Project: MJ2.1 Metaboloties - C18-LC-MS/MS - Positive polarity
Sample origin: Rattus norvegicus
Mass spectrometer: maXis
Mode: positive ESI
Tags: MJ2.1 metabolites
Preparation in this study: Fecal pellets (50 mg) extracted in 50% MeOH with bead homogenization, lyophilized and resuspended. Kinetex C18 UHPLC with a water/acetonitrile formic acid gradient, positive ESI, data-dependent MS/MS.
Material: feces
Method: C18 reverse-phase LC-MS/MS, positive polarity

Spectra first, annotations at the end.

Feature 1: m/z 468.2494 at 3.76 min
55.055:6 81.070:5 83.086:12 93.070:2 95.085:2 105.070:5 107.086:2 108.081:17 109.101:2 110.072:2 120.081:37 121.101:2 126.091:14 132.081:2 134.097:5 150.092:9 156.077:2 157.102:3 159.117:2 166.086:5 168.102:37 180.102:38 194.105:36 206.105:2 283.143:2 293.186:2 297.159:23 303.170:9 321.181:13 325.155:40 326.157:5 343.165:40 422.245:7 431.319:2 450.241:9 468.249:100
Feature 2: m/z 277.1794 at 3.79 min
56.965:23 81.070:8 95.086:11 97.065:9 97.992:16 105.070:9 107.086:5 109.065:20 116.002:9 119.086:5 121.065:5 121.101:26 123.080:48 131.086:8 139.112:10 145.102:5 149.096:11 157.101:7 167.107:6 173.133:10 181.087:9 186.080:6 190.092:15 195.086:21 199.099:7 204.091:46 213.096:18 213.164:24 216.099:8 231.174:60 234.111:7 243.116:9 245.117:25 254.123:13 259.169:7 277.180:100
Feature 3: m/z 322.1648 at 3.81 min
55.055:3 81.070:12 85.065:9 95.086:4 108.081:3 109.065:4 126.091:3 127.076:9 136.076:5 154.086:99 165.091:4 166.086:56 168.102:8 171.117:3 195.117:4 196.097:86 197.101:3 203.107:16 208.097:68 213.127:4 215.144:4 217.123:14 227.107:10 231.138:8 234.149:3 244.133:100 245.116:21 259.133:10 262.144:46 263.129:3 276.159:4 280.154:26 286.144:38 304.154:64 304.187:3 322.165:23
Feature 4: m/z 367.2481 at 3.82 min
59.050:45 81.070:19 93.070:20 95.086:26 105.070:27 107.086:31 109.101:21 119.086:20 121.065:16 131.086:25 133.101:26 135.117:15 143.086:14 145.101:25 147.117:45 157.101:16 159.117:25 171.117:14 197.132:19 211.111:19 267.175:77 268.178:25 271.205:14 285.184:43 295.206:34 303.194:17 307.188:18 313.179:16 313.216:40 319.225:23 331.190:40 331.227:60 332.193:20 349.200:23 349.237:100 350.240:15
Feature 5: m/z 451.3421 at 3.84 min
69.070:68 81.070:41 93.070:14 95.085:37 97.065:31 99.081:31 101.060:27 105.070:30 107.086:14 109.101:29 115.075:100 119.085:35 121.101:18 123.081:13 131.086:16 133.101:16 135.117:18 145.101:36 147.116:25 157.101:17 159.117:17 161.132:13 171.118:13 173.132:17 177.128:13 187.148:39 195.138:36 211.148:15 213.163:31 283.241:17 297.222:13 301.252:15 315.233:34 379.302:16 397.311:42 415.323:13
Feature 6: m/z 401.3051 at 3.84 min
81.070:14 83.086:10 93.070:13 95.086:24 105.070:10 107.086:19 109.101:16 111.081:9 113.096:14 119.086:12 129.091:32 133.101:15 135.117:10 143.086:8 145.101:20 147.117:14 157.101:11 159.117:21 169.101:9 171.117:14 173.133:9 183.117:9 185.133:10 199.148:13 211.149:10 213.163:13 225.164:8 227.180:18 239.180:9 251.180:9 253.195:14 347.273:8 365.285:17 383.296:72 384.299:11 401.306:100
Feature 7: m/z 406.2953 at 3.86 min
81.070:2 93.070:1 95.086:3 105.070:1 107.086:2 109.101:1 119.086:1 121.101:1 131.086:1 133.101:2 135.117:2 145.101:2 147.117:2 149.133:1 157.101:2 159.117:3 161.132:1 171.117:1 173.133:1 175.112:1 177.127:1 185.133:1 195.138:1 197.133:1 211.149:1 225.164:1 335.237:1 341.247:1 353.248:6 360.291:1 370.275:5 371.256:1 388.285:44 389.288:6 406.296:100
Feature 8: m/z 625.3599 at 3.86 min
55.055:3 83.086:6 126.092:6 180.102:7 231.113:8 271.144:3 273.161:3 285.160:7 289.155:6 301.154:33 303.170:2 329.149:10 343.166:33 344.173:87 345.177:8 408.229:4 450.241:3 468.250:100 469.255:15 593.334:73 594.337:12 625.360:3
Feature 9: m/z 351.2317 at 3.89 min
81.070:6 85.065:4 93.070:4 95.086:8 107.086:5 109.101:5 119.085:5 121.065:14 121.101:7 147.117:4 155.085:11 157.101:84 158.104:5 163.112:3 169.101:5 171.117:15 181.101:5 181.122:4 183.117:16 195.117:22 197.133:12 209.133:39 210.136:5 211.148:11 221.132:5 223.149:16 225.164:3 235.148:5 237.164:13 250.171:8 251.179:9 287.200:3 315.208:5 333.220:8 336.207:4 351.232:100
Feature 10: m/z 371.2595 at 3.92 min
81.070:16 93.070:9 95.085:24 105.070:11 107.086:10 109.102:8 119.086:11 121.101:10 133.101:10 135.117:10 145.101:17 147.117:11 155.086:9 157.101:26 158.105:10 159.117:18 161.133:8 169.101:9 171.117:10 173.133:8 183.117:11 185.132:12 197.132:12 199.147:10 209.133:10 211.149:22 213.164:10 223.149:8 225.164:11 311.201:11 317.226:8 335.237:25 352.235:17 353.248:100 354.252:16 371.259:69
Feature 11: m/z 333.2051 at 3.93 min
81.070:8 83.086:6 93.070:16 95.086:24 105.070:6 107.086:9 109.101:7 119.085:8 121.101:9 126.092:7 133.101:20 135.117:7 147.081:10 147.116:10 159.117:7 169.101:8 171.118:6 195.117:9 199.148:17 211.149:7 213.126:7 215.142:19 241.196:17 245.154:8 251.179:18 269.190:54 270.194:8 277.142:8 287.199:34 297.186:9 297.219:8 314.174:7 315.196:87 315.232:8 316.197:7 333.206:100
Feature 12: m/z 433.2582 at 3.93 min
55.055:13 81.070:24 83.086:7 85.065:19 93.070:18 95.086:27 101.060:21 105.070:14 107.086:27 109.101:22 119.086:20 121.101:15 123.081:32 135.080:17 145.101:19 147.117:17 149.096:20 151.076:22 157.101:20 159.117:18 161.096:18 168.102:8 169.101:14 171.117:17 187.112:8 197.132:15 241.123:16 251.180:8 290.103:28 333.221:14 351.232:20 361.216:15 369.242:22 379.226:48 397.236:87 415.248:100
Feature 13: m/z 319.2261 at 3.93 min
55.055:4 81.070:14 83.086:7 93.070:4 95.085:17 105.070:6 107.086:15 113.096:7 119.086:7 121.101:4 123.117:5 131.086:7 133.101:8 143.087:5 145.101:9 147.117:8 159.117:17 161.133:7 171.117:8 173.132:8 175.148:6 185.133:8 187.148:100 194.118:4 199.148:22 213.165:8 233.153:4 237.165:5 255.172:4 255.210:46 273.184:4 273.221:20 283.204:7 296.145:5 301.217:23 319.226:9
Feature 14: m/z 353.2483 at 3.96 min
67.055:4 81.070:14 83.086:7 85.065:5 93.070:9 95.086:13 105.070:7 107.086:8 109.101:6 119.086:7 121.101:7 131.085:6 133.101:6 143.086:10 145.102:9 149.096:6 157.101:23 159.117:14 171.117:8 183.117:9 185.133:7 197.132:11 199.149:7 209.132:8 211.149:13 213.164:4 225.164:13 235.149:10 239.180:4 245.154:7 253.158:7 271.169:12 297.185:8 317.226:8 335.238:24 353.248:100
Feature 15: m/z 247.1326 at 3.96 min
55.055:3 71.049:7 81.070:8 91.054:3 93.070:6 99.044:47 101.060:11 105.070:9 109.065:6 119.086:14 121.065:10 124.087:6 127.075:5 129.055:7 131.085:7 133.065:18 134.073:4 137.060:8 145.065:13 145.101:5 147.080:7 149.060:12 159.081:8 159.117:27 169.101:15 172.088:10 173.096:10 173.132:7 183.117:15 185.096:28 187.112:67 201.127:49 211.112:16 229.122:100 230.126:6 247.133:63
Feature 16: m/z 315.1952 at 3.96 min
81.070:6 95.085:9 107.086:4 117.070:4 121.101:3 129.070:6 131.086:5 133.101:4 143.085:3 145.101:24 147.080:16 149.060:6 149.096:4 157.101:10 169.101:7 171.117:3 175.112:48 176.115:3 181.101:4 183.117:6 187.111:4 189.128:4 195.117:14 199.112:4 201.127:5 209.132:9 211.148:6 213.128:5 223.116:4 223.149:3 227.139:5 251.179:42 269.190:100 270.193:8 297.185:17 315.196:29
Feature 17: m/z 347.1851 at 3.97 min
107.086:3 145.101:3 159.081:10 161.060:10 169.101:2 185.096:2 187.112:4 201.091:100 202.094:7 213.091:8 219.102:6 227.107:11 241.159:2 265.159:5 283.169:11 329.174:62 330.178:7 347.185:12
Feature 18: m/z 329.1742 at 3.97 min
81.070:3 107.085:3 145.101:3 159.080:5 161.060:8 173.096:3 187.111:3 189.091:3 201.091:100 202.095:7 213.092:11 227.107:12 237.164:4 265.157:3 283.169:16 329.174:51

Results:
1 (468.2494): Ion formula probably C26H34N3O5+.
Peaks: 468.249: C26H34N3O5+ (precursor); 450.241: C26H32N3O4+; 422.245: C25H32N3O3+; 343.165: C19H23N2O4+; 325.155: C19H21N2O3+; 321.181: C17H25N2O4+; 303.170: C17H23N2O3+; 297.159: C18H21N2O2+; 293.186: C16H25N2O3+; 283.143: C17H19N2O2+; 194.105: C10H14N2O2+•; 180.102: C10H14NO2+; 168.102: C9H14NO2+; 166.086: C9H12NO2+; 159.117: C12H15+; 157.102: C12H13+; 156.077: C6H10N3O2+; 150.092: C9H12NO+; 134.097: C9H12N+; 132.081: C9H10N+; 126.091: C7H12NO+; 121.101: C9H13+; 120.081: C8H10N+; 110.072: C5H8N3+; 109.101: C8H13+; 108.081: C7H10N+; 107.086: C8H11+; 105.070: C8H9+; 95.085: C7H11+; 93.070: C7H9+; 83.086: C6H11+; 81.070: C6H9+; 55.055: C4H7+
2 (277.1794): Composition C17H25O3+; not identified further.
Peaks: 277.180: C17H25O3+ (precursor); 259.169: C17H23O2+; 231.174: C16H23O+; 213.164: C16H21+; 173.133: C13H17+; 167.107: C10H15O2+; 157.101: C12H13+; 149.096: C10H13O+; 145.102: C11H13+; 139.112: C9H15O+; 131.086: C10H11+; 123.080: C8H11O+; 121.101: C9H13+; 121.065: C8H9O+; 119.086: C9H11+; 109.065: C7H9O+; 107.086: C8H11+; 105.070: C8H9+; 97.065: C6H9O+; 95.086: C7H11+; 81.070: C6H9+
Structure candidates for C17H24O3 [M+H]+, most likely first: 13-Keto-8(14)-Podocarpen-18-oic acid, CC1(C(=O)O)CCCC2(C)C3CCC(=O)C=C3CCC12, p=32%; CC1(C(=O)O)CCCC2(C)C3CCC(=O)CC3=CCC12 (in silico), p=3%; CC12CCCC(C=O)(CO)C1CCC1=CC(=O)CCC12 (in silico), p=3%; not listed, p=62%
3 (322.1648): Ion C17H24NO5+, likely [M+H]+ of C17H23NO5; structure open.
Peaks: 322.165: C17H24NO5+ (precursor); 304.154: C17H22NO4+; 286.144: C17H20NO3+; 280.154: C15H22NO4+; 262.144: C15H20NO3+; 259.133: C16H19O3+; 244.133: C15H18NO2+; 231.138: C15H19O2+; 227.107: C15H15O2+; 217.123: C14H17O2+; 215.144: C15H19O+; 208.097: C11H14NO3+; 203.107: C13H15O2+; 196.097: C10H14NO3+; 168.102: C9H14NO2+; 166.086: C9H12NO2+; 165.091: C10H13O2+; 154.086: C8H12NO2+; 136.076: C8H10NO+; 127.076: C7H11O2+; 95.086: C7H11+; 85.065: C5H9O+; 81.070: C6H9+
4 (367.2481): Composition C21H35O5+; not identified further.
Peaks: 349.237: C21H33O4+; 331.227: C21H31O3+; 313.216: C21H29O2+; 295.206: C21H27O+; 285.184: C19H25O2+; 271.205: C19H27O+; 267.175: C19H23O+; 197.132: C15H17+; 171.117: C13H15+; 159.117: C12H15+; 157.101: C12H13+; 147.117: C11H15+; 145.101: C11H13+; 143.086: C11H11+; 135.117: C10H15+; 133.101: C10H13+; 131.086: C10H11+; 121.065: C8H9O+; 119.086: C9H11+; 109.101: C8H13+; 107.086: C8H11+; 105.070: C8H9+; 95.086: C7H11+; 93.070: C7H9+; 81.070: C6H9+; 59.050: C3H7O+
5 (451.3421): Composition C27H47O5+; not identified further. Class: Steroids and steroid derivatives.
Peaks: 397.311: C27H41O2+; 301.252: C21H33O+; 213.163: C16H21+; 211.148: C16H19+; 195.138: C12H19O2+; 187.148: C14H19+; 177.128: C12H17O+; 173.132: C13H17+; 171.118: C13H15+; 161.132: C12H17+; 159.117: C12H15+; 157.101: C12H13+; 147.116: C11H15+; 145.101: C11H13+; 135.117: C10H15+; 133.101: C10H13+; 131.086: C10H11+; 123.081: C8H11O+; 121.101: C9H13+; 119.085: C9H11+; 115.075: C6H11O2+; 109.101: C8H13+; 107.086: C8H11+; 105.070: C8H9+; 101.060: C5H9O2+; 99.081: C6H11O+; 97.065: C6H9O+; 95.085: C7H11+; 93.070: C7H9+; 81.070: C6H9+; 69.070: C5H9+
6 (401.3051): Composition C26H41O3+; not identified further. Class: Steroids and steroid derivatives.
Peaks: 401.306: C26H41O3+ (precursor); 383.296: C26H39O2+; 365.285: C26H37O+; 347.273: C26H35+; 253.195: C19H25+; 239.180: C18H23+; 227.180: C17H23+; 225.164: C17H21+; 213.163: C16H21+; 211.149: C16H19+; 199.148: C15H19+; 185.133: C14H17+; 183.117: C14H15+; 173.133: C13H17+; 171.117: C13H15+; 169.101: C13H13+; 159.117: C12H15+; 157.101: C12H13+; 147.117: C11H15+; 145.101: C11H13+; 143.086: C11H11+; 135.117: C10H15+; 133.101: C10H13+; 129.091: C7H13O2+; 119.086: C9H11+; 113.096: C7H13O+; 111.081: C7H11O+; 109.101: C8H13+; 107.086: C8H11+; 105.070: C8H9+; 95.086: C7H11+; 93.070: C7H9+; 83.086: C6H11+; 81.070: C6H9+
7 (406.2953): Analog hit: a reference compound | COC(=O)CCC(C)C1CCC2C3CC(=O)C4CC(O)CCC4(C)C3CCC12C | [M+H]+ | delta +0.9952 | +N -CH. Likely C24H39NO4, observed as [M+H]+. The link is tentative.
Peaks: 406.296: C24H40NO4+ (precursor); 388.285: C24H38NO3+; 370.275: C24H36NO2+; 185.133: C14H17+; 177.127: C12H17O+; 175.112: C12H15O+; 173.133: C13H17+; 171.117: C13H15+; 161.132: C12H17+; 159.117: C12H15+; 157.101: C12H13+; 149.133: C11H17+; 147.117: C11H15+; 145.101: C11H13+; 135.117: C10H15+; 133.101: C10H13+; 131.086: C10H11+; 121.101: C9H13+; 119.086: C9H11+; 109.101: C8H13+; 107.086: C8H11+; 105.070: C8H9+; 95.086: C7H11+; 93.070: C7H9+; 81.070: C6H9+
8 (625.3599): Ion C34H49N4O7+, likely [M+H]+ of C34H48N4O7; structure open. Class: Tetrapyrroles and derivatives.
Peaks: 625.360: C34H49N4O7+ (precursor); 593.334: C33H45N4O6+; 468.250: C26H34N3O5+; 408.229: C24H30N3O3+; 344.173: C19H24N2O4+•; 343.166: C19H23N2O4+; 329.149: C18H21N2O4+; 301.154: C17H21N2O3+; 289.155: C16H21N2O3+; 285.160: C17H21N2O2+; 231.113: C13H15N2O2+; 180.102: C10H14NO2+; 126.092: C7H12NO+; 83.086: C6H11+
9 (351.2317): Composition C24H31O2+; not identified further.
Peaks: 351.232: C24H31O2+ (precursor); 333.220: C24H29O+; 287.200: C19H27O2+; 251.179: C19H23+; 237.164: C18H21+; 235.148: C18H19+; 225.164: C17H21+; 223.149: C17H19+; 221.132: C17H17+; 211.148: C16H19+; 209.133: C16H17+; 197.133: C15H17+; 195.117: C15H15+; 183.117: C14H15+; 181.122: C11H17O2+; 181.101: C14H13+; 171.117: C13H15+; 169.101: C13H13+; 163.112: C11H15O+; 157.101: C12H13+; 155.085: C12H11+; 147.117: C11H15+; 121.101: C9H13+; 121.065: C8H9O+; 119.085: C9H11+; 109.101: C8H13+; 107.086: C8H11+; 95.086: C7H11+; 93.070: C7H9+; 85.065: C5H9O+; 81.070: C6H9+
10 (371.2595): Composition C24H35O3+; not identified further. Class: Steroids and steroid derivatives. Possibly formed in the source.
Peaks: 371.259: C24H35O3+ (precursor); 353.248: C24H33O2+; 335.237: C24H31O+; 317.226: C24H29+; 311.201: C21H27O2+; 225.164: C17H21+; 223.149: C17H19+; 213.164: C16H21+; 211.149: C16H19+; 209.133: C16H17+; 199.147: C15H19+; 197.132: C15H17+; 185.132: C14H17+; 183.117: C14H15+; 173.133: C13H17+; 171.117: C13H15+; 169.101: C13H13+; 161.133: C12H17+; 159.117: C12H15+; 157.101: C12H13+; 155.086: C12H11+; 147.117: C11H15+; 145.101: C11H13+; 135.117: C10H15+; 133.101: C10H13+; 121.101: C9H13+; 119.086: C9H11+; 109.102: C8H13+; 107.086: C8H11+; 105.070: C8H9+; 95.085: C7H11+; 93.070: C7H9+; 81.070: C6H9+
11 (333.2051): Ion C20H29O4+, likely [M+H]+ of C20H28O4; structure open.
Peaks: 333.206: C20H29O4+ (precursor); 315.196: C20H27O3+; 297.186: C20H25O2+; 287.199: C19H27O2+; 277.142: C16H21O4+; 269.190: C19H25O+; 251.179: C19H23+; 245.154: C16H21O2+; 241.196: C18H25+; 215.142: C15H19O+; 211.149: C16H19+; 199.148: C15H19+; 171.118: C13H15+; 169.101: C13H13+; 159.117: C12H15+; 147.116: C11H15+; 147.081: C10H11O+; 135.117: C10H15+; 133.101: C10H13+; 121.101: C9H13+; 119.085: C9H11+; 109.101: C8H13+; 107.086: C8H11+; 105.070: C8H9+; 95.086: C7H11+; 93.070: C7H9+; 83.086: C6H11+; 81.070: C6H9+
Structure candidates for C20H28O4 [M+H]+, most likely first: CC(C)(O)c1ccc2c(c1)C(O)CC1C(C)(C(=O)O)CCCC21C, p=10%; not listed, p=90%
12 (433.2582): Composition C25H37O6+; not identified further.
Peaks: 415.248: C25H35O5+; 397.236: C25H33O4+; 379.226: C25H31O3+; 369.242: C24H33O3+; 361.216: C25H29O2+; 351.232: C24H31O2+; 333.221: C24H29O+; 251.180: C19H23+; 241.123: C16H17O2+; 197.132: C15H17+; 187.112: C13H15O+; 171.117: C13H15+; 169.101: C13H13+; 161.096: C11H13O+; 159.117: C12H15+; 157.101: C12H13+; 151.076: C9H11O2+; 149.096: C10H13O+; 147.117: C11H15+; 145.101: C11H13+; 135.080: C9H11O+; 123.081: C8H11O+; 121.101: C9H13+; 119.086: C9H11+; 109.101: C8H13+; 107.086: C8H11+; 105.070: C8H9+; 101.060: C5H9O2+; 95.086: C7H11+; 93.070: C7H9+; 85.065: C5H9O+; 83.086: C6H11+; 81.070: C6H9+; 55.055: C4H7+
Structure candidates for C25H36O6 [M+H]+, most likely first: Erinacine E, CC(C)C1=C2C3CC=C4C(O)C5(O)COC6OC(C4C6(O)C5O)C3(C)CCC2(C)CC1, p=11%; not listed, p=89%
13 (319.2261): Composition C20H31O3+; not identified further.
Peaks: 319.226: C20H31O3+ (precursor); 301.217: C20H29O2+; 273.221: C19H29O+; 255.210: C19H27+; 237.165: C18H21+; 233.153: C15H21O2+; 213.165: C16H21+; 199.148: C15H19+; 187.148: C14H19+; 185.133: C14H17+; 175.148: C13H19+; 173.132: C13H17+; 171.117: C13H15+; 161.133: C12H17+; 159.117: C12H15+; 147.117: C11H15+; 145.101: C11H13+; 133.101: C10H13+; 131.086: C10H11+; 123.117: C9H15+; 121.101: C9H13+; 119.086: C9H11+; 113.096: C7H13O+; 107.086: C8H11+; 105.070: C8H9+; 95.085: C7H11+; 93.070: C7H9+; 83.086: C6H11+; 81.070: C6H9+; 55.055: C4H7+
Structure candidates, most likely first: C=CC(C)(O)CCC1C(=C)CC2OC(=O)C3(C)CCCC1(C)C23 as [M+H]+, p=6%; C=C1CCC2C(C)(C(=O)O)CCCC2(C)C1CCC(=CCO)CO as [M+H-H2O]+, p=4%; not listed, p=90%
14 (353.2483): Composition C24H33O2+; not identified further. Class: Steroids and steroid derivatives. Possibly formed in the source. May be an in-source fragment of 10.
Peaks: 353.248: C24H33O2+ (precursor); 335.238: C24H31O+; 317.226: C24H29+; 297.185: C20H25O2+; 271.169: C18H23O2+; 253.158: C18H21O+; 245.154: C16H21O2+; 239.180: C18H23+; 235.149: C18H19+; 225.164: C17H21+; 213.164: C16H21+; 209.132: C16H17+; 199.149: C15H19+; 197.132: C15H17+; 185.133: C14H17+; 183.117: C14H15+; 171.117: C13H15+; 159.117: C12H15+; 157.101: C12H13+; 149.096: C10H13O+; 145.102: C11H13+; 143.086: C11H11+; 133.101: C10H13+; 131.085: C10H11+; 121.101: C9H13+; 119.086: C9H11+; 109.101: C8H13+; 107.086: C8H11+; 105.070: C8H9+; 95.086: C7H11+; 93.070: C7H9+; 85.065: C5H9O+; 83.086: C6H11+; 81.070: C6H9+; 67.055: C5H7+
15 (247.1326): Composition C15H19O3+; not identified further.
Peaks: 247.133: C15H19O3+ (precursor); 229.122: C15H17O2+; 211.112: C15H15O+; 201.127: C14H17O+; 187.112: C13H15O+; 185.096: C13H13O+; 183.117: C14H15+; 173.132: C13H17+; 173.096: C12H13O+; 172.088: C12H12O+•; 169.101: C13H13+; 159.117: C12H15+; 159.081: C11H11O+; 149.060: C9H9O2+; 147.080: C10H11O+; 145.101: C11H13+; 145.065: C10H9O+; 137.060: C8H9O2+; 133.065: C9H9O+; 131.085: C10H11+; 129.055: C6H9O3+; 127.075: C7H11O2+; 121.065: C8H9O+; 119.086: C9H11+; 109.065: C7H9O+; 105.070: C8H9+; 101.060: C5H9O2+; 99.044: C5H7O2+; 93.070: C7H9+; 81.070: C6H9+; 71.049: C4H7O+
16 (315.1952): Composition C20H27O3+; not identified further.
Peaks: 315.196: C20H27O3+ (precursor); 297.185: C20H25O2+; 269.190: C19H25O+; 251.179: C19H23+; 213.128: C15H17O+; 211.148: C16H19+; 209.132: C16H17+; 201.127: C14H17O+; 195.117: C15H15+; 189.128: C13H17O+; 187.111: C13H15O+; 183.117: C14H15+; 181.101: C14H13+; 175.112: C12H15O+; 169.101: C13H13+; 157.101: C12H13+; 149.096: C10H13O+; 149.060: C9H9O2+; 147.080: C10H11O+; 145.101: C11H13+; 133.101: C10H13+; 131.086: C10H11+; 129.070: C10H9+; 107.086: C8H11+; 95.085: C7H11+; 81.070: C6H9+
17 (347.1851): Composition C20H27O5+; not identified further. Class: Prenol lipids.
Peaks: 347.185: C20H27O5+ (precursor); 329.174: C20H25O4+; 283.169: C19H23O2+; 265.159: C19H21O+; 227.107: C15H15O2+; 219.102: C13H15O3+; 213.091: C14H13O2+; 201.091: C13H13O2+; 187.112: C13H15O+; 161.060: C10H9O2+; 159.081: C11H11O+
18 (329.1742): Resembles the [M+H]+ spectrum of 1,4a-dimethyl-9-oxo-7-propan-2-yl-3,4,10,10a-tetrahydro-2H-phenanthrene-1-carboxylic acid (CC(C)c1ccc2c(c1)C(=O)CC1C(C)(C(=O)O)CCCC21C, m/z 315.1955); the precursor differs by +O -H2. That gives C20H24O4 ([M+H]+). Likely change: CH2 oxidized to a carbonyl. The link is tentative. Co-elutes with 17, which gives this ion as a fragment: possibly formed in the source.
Peaks: 329.174: C20H25O4+ (precursor); 283.169: C19H23O2+; 227.107: C15H15O2+; 213.092: C14H13O2+; 201.091: C13H13O2+; 187.111: C13H15O+; 173.096: C12H13O+; 161.060: C10H9O2+; 107.085: C8H11+
